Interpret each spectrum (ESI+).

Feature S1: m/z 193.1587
55.0550|7(C4H7+) 59.0499|12(C3H7O+) 67.0549|37(C5H7+) 69.0705|9(C5H9+) 71.0497|4(C4H7O+) 79.0548|19(C6H7+) 81.0340|7(C5H5O+) 81.0704|51(C6H9+) 83.0497|7(C5H7O+) 83.0860|10(C6H11+) 85.0653|3(C5H9O+) 91.0547|14(C7H7+) 93.0703|45(C7H9+) 95.0496|3(C6H7O+) 95.0859|64(C7H11+) 97.0652|16(C6H9O+) 97.1015|5(C7H13+) 99.0808|3(C6H11O+) 105.0701|12(C8H9+) 107.0858|15(C8H11+) 109.0651|3(C7H9O+) 109.1014|22(C8H13+) 111.0806|11(C7H11O+) 119.0857|22(C9H11+) 121.1013|10 123.0805|2 123.1170|5(C9H15+) 131.0855|3(C10H11+) 133.1012|46(C10H13+) 135.1168|5(C10H15+) 147.1167|19(C11H15+) 149.1324|5(C11H17+) 157.1011|3 175.1117|9 175.1480|31(C13H19+) 193.1586|100(C13H21O+ precursor)
Call: The ion is C13H21O+. Estimated probability 1.00. It comes off at 768 s.

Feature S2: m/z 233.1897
67.0549|7(C5H7+) 69.0705|4(C5H9+) 79.0548|8(C6H7+) 81.0704|12(C6H9+) 83.0861|4(C6H11+) 85.0653|4(C5H9O+) 91.0546|4(C7H7+) 93.0703|19(C7H9+) 95.0859|13(C7H11+) 97.0652|3 105.0702|6(C8H9+) 107.0858|24(C8H11+) 109.1014|9(C8H13+) 111.0806|3 117.0700|4(C9H9+) 119.0856|10(C9H11+) 121.1013|27 123.1169|6(C9H15+) 131.0855|12(C10H11+) 133.1011|16(C10H13+) 135.1167|28(C10H15+) 137.0960|3(C9H13O+) 145.1010|17(C11H13+) 147.1166|10(C11H15+) 149.0961|3 149.1324|17(C11H17+) 151.1115|3(C10H15O+) 159.1167|16(C12H15+) 161.1324|4(C12H17+) 173.1323|13(C13H17+) 175.1479|3 187.1116|3 187.1480|6(C14H19+) 189.1635|7(C14H21+) 215.1792|74(C16H23+) 233.1897|100(C16H25O+ precursor)
Call: The ion is C16H25O+. Estimated probability 1.00. It comes off at 772 s.

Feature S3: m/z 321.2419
57.0343|23(C3H5O+) 67.0549|39(C5H7+) 69.0705|26(C5H9+) 71.0498|71(C4H7O+) 79.0548|20(C6H7+) 81.0704|69(C6H9+) 83.0861|26(C6H11+) 91.0547|20(C7H7+) 93.0704|40(C7H9+) 95.0496|27(C6H7O+) 95.0860|71(C7H11+) 97.0653|28(C6H9O+) 98.9845|33 99.0808|22(C6H11O+) 105.0702|34(C8H9+) 107.0859|46(C8H11+) 109.0652|45(C7H9O+) 109.1015|44(C8H13+) 119.0857|40(C9H11+) 121.1014|57 123.0805|29(C8H11O+) 127.0754|21(C7H11O2+) 131.0855|45(C10H11+) 133.1012|62(C10H13+) 135.1168|32(C10H15+) 137.0596|42(C8H9O2+) 145.1010|34(C11H13+) 147.1166|39(C11H15+) 149.1324|24(C11H17+) 159.1167|26(C12H15+) 173.1324|38(C13H17+) 187.1481|20(C14H19+) 199.1480|27 233.1897|43(C16H25O+) 303.2315|62 321.2417|100(C20H33O3+ precursor)
Call: The ion is C20H33O3+. Estimated probability 1.00. It comes off at 775 s.

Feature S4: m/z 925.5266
311.2575|9(C17H36NaO3+) 413.2057|19 431.2164|100 474.2587|20
Call: The ion is C42H84N2NaO14P2+. Class: Glycerophospholipids. Estimated probability 0.98. It comes off at 775 s.

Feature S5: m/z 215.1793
55.0549|1(C4H7+) 57.0707|2(C4H9+) 67.0549|2(C5H7+) 67.9306|1 69.0705|1(C5H9+) 79.0548|1(C6H7+) 81.0704|3(C6H9+) 83.0859|1(C6H11+) 91.0546|2(C7H7+) 93.0703|2(C7H9+) 95.0859|5(C7H11+) 105.0701|3(C8H9+) 107.0857|3(C8H11+) 109.1015|1(C8H13+) 111.0443|1 117.0700|3(C9H9+) 119.0857|7(C9H11+) 121.1013|5 123.1169|1(C9H15+) 131.0855|13(C10H11+) 133.1011|10(C10H13+) 135.1168|2(C10H15+) 139.0153|1 141.0003|2 142.0038|2 145.1010|13(C11H13+) 147.1167|5(C11H15+) 149.1321|1(C11H17+) 158.0269|1 159.0307|1 159.1167|17(C12H15+) 171.1168|1(C13H15+) 173.1323|15(C13H17+) 187.1479|6(C14H19+) 197.1324|1 215.1791|100(C16H23+ precursor)
Call: The ion is C16H23+. Estimated probability 1.00. It comes off at 776 s.

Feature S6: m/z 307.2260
57.0707|100(C4H9+) 67.0550|31(C5H7+) 69.0705|15(C5H9+) 71.0862|14(C5H11+) 79.0548|14(C6H7+) 80.9484|56 81.0704|42(C6H9+) 83.0860|11(C6H11+) 93.0704|20(C7H9+) 95.0859|53(C7H11+) 96.0892|10 98.9844|21 105.0701|14(C8H9+) 107.0858|18(C8H11+) 109.1014|39(C8H13+) 110.1048|9 119.0858|23(C9H11+) 121.0286|23(C7H5O2+) 121.1013|29 122.1047|19 123.0803|11(C8H11O+) 123.1169|17(C9H15+) 127.1119|37(C8H15O+) 133.1013|12(C10H13+) 135.1167|28(C10H15+) 145.1011|17(C11H13+) 147.0805|18(C10H11O+) 149.0231|18 149.0960|12(C10H13O+) 149.1323|16(C11H17+) 155.0103|39 163.1116|72(C11H15O+) 179.1431|15(C12H19O+) 205.1584|21(C14H21O+) 289.2154|15 307.2262|13(C19H31O3+ precursor)
Call: The ion is C19H31O3+. Estimated probability 0.99. It comes off at 781 s.

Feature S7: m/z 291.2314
57.0706|32(C4H9+) 67.0549|34(C5H7+) 69.0705|41(C5H9+) 79.0547|26(C6H7+) 81.0704|49(C6H9+) 83.0861|25(C6H11+) 91.0547|21(C7H7+) 93.0703|67(C7H9+) 95.0860|38(C7H11+) 105.0702|58(C8H9+) 107.0858|48(C8H11+) 109.1015|22(C8H13+) 117.0701|19(C9H9+) 119.0857|78(C9H11+) 121.1014|53 131.0856|33(C10H11+) 133.1012|83(C10H13+) 135.1168|28(C10H15+) 147.0803|28(C10H11O+) 147.1167|65(C11H15+) 149.0960|23(C10H13O+) 149.1324|19(C11H17+) 157.1012|20(C12H13+) 161.0960|65(C11H13O+) 161.1324|27(C12H17+) 171.1167|23 175.1116|67(C12H15O+) 179.1065|43(C11H15O2+) 189.1273|26(C13H17O+) 189.1636|24(C14H21+) 193.1222|62(C12H17O2+) 207.1377|36(C13H19O2+) 221.1535|22(C14H21O2+) 231.2105|41(C17H27+) 273.2210|36 291.2313|100(C19H31O2+ precursor)
Call: The ion is C19H31O2+. Estimated probability 1.00. It comes off at 781 s.

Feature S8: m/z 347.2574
57.0706|30(C4H9+) 67.0549|43(C5H7+) 69.0705|31(C5H9+) 71.0862|29(C5H11+) 79.0547|36(C6H7+) 81.0704|79(C6H9+) 83.0861|49(C6H11+) 93.0704|54(C7H9+) 95.0860|100(C7H11+) 105.0701|27(C8H9+) 107.0495|29(C7H7O+) 107.0858|29(C8H11+) 111.0808|67(C7H11O+) 117.0702|35(C9H9+) 119.0858|41(C9H11+) 121.0649|27(C8H9O+) 121.1014|45 131.0854|52(C10H11+) 133.1010|42(C10H13+) 135.1169|30(C10H15+) 145.1010|53(C11H13+) 159.1167|36(C12H15+) 161.0959|59(C11H13O+) 163.1118|29(C11H15O+) 171.1167|37(C13H15+) 173.1322|36(C13H17+) 175.1117|27(C12H15O+) 185.1324|32(C14H17+) 189.1273|37(C13H17O+) 203.1429|33(C14H19O+) 259.2056|38(C18H27O+) 273.2210|31(C19H29O+) 283.2057|57(C20H27O+) 301.2158|96 329.2466|27 347.2557|40(C22H35O3+ precursor)
Call: The ion is C22H35O3+. Estimated probability 1.00. It comes off at 785 s.

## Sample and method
Source given for the study: Bathymodiolus antarcticus|1684310
Acquired on: Q Exactive
Preparation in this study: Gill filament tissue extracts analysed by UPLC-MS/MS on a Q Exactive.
Material: gill filament
Data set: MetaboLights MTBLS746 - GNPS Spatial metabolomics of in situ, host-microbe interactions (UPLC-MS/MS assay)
